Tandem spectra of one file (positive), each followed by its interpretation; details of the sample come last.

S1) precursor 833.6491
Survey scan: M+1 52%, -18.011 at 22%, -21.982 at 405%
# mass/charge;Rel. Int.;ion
86.097;24.2;C5H12N+
91.949;4.1;
146.982;20.9;C2H5NaO4P+
610.594;3.5;
650.587;100.0;
774.579;23.0;C44H82NNaO6P+ (C3H9N lost)
833.649;2.5;precursor
Annotation: Ion C47H91N2NaO6P+, likely [M+Na]+ of C47H91N2O6P; structure open. Likely class: Sphingolipids. Observed at 12.9 min. CE 27.5.

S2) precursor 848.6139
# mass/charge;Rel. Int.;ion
69.895;3.0;
72.963;3.0;
83.915;3.5;
86.097;8.7;C5H12N+
91.950;9.2;
93.966;3.3;
146.983;13.3;
184.074;100.0;C5H15NO4P+
665.549;7.3;
733.587;3.8;
Annotation: Ion C49H87NO8P+, likely [M+H]+ of C49H86NO8P; structure open. Likely class: Glycerophospholipids. Observed at 13.3 min. CE 27.5.

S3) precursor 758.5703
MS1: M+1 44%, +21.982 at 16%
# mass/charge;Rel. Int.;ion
86.097;4.1;C5H12N+
91.951;5.2;
184.074;100.0;C5H15NO4P+
617.551;2.4;
Annotation: Level 3: PC 34:2 | C42H80NO8P | [M+H]+. Observed at 12.9 min. CE 27.5.

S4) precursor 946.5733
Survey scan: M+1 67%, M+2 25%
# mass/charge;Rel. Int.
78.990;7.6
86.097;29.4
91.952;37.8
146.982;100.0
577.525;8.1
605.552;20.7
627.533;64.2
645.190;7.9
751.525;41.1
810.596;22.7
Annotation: Not annotated. Observed at 12.9 min. CE 27.5.

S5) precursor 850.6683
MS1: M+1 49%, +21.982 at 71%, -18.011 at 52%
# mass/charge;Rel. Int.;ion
62.969;3.8;
78.974;3.2;
86.097;4.3;C5H12N+
91.948;4.4;
91.953;6.4;
100.905;2.9;
174.113;3.7;
184.074;100.0;C5H15NO4P+
237.288;3.6;
265.044;3.0;
323.920;3.8;
428.477;3.4;
525.262;3.6;
Annotation: Level 3: PC O-42:5 | C50H92NO7P | [M+H]+. Observed at 13.4 min. CE 27.5.

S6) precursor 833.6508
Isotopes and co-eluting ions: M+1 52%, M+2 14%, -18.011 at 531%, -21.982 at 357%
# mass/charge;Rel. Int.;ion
86.097;24.1;C5H12N+
91.949;2.3;
146.982;23.6;C2H5NaO4P+
184.074;2.9;
610.589;2.1;
650.588;100.0;
774.581;27.1;C44H82NNaO6P+ (C3H9N lost)
833.651;3.2;precursor
Annotation: Ion C47H91N2NaO6P+, likely [M+Na]+ of C47H91N2O6P; structure open. Likely class: Sphingolipids. Observed at 13.3 min. CE 27.5.

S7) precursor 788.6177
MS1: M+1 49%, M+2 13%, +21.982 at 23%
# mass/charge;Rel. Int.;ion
86.097;3.7;
184.074;100.0;C5H15NO4P+
Annotation: Ion C44H87NO8P+, likely [M+H]+ of C44H86NO8P; structure open. Likely class: Glycerophospholipids. Observed at 13.3 min. CE 27.5.

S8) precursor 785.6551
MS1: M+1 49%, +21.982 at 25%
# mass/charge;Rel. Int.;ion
86.097;4.2;C5H12N+
184.074;100.0;C5H15NO4P+
Annotation: [M+H]+ of SM 40:2;O2, C45H89N2O6P (rule-based lipid annotation). Only the total of carbons and double bonds is known. Observed at 13.4 min. CE 27.5.

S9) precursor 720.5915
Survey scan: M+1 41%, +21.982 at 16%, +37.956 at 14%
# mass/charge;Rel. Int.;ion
83.056;6.1;
91.949;19.5;
151.143;5.9;
184.074;100.0;C5H15NO4P+
579.533;21.2;
Annotation: [M+H]+ of PC O-32:0, C40H82NO7P (rule-based lipid annotation). Observed at 13.2 min. CE 27.5.

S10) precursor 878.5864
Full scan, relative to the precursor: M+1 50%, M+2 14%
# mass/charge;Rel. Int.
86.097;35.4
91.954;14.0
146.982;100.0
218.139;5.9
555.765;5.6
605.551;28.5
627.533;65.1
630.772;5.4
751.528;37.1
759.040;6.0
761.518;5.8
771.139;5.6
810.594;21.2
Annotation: No confident match or formula. Observed at 13.4 min. CE 27.5.

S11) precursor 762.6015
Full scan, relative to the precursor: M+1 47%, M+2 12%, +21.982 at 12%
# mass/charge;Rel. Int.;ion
86.097;3.1;
184.074;100.0;C5H15NO4P+
Annotation: [M+H]+ of PC 34:0, C42H84NO8P. Observed at 12.9 min. CE 27.5.

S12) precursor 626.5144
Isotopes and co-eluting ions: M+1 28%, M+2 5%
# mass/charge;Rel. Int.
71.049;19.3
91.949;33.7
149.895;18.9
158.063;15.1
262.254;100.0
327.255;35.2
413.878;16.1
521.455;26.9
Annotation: No confident match or formula. Observed at 13.4 min. CE 27.5.

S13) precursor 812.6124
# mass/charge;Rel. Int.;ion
86.097;5.3;C5H12N+
91.952;2.1;
146.982;3.0;
184.074;100.0;C5H15NO4P+
185.077;11.3;
Annotation: [M+H]+ of PC 38:3, C46H86NO8P. Observed at 13.0 min. CE 27.5.

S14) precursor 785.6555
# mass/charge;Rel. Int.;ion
86.097;12.9;C5H12N+
91.950;3.4;
146.982;29.0;
184.074;100.0;C5H15NO4P+
185.077;2.9;
580.542;5.1;
602.521;8.0;
Annotation: [M+H]+ of SM 40:2;O2, C45H89N2O6P. Observed at 13.0 min. CE 27.5.

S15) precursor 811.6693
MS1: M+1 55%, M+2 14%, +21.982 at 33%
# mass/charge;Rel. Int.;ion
86.097;6.4;C5H12N+
146.982;8.2;
184.074;100.0;C5H15NO4P+
628.537;2.9;
Annotation: [M+H]+ of SM 42:3;O2, C47H91N2O6P. Observed at 13.3 min. CE 27.5.

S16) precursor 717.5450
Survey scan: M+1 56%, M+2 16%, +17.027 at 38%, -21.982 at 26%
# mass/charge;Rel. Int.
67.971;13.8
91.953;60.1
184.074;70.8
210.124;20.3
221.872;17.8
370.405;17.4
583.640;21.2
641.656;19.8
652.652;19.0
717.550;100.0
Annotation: No confident match or formula. Observed at 13.2 min. CE 27.5.

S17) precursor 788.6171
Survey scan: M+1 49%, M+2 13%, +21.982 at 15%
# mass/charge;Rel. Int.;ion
86.097;3.8;
184.074;100.0;C5H15NO4P+
Annotation: Ion C44H87NO8P+, likely [M+H]+ of C44H86NO8P; structure open. Likely class: Glycerophospholipids. Observed at 12.9 min. CE 27.5.

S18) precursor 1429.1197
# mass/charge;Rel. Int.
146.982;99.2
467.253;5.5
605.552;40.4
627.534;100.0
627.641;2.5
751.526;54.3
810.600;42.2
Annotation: No annotation. Observed at 12.9 min. CE 27.5.

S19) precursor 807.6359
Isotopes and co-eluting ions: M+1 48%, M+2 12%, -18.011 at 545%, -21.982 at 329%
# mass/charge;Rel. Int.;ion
86.097;25.9;C5H12N+
91.954;2.1;
146.982;23.0;C2H5NaO4P+
184.074;12.7;
584.578;2.8;
624.571;100.0;
748.564;28.5;C42H80NNaO6P+ (C3H9N lost)
807.638;2.2;precursor
Annotation: [M+Na]+ of SM 40:2;O2, C45H89N2O6P. Observed at 13.3 min. CE 27.5.

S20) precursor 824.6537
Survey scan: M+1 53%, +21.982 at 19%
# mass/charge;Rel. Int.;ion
86.097;3.9;
184.074;100.0;C5H15NO4P+
Annotation: [M+H]+ of PC O-40:4, C48H90NO7P. Observed at 13.5 min. CE 27.5.

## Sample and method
Organism: Mus musculus
Acquired on: Thermo Q Exactive Orbitrap
Medium: control diet
Material: blood plasma
Treatment: dimethyl fumarate
Sample: diet: ctrl
Project: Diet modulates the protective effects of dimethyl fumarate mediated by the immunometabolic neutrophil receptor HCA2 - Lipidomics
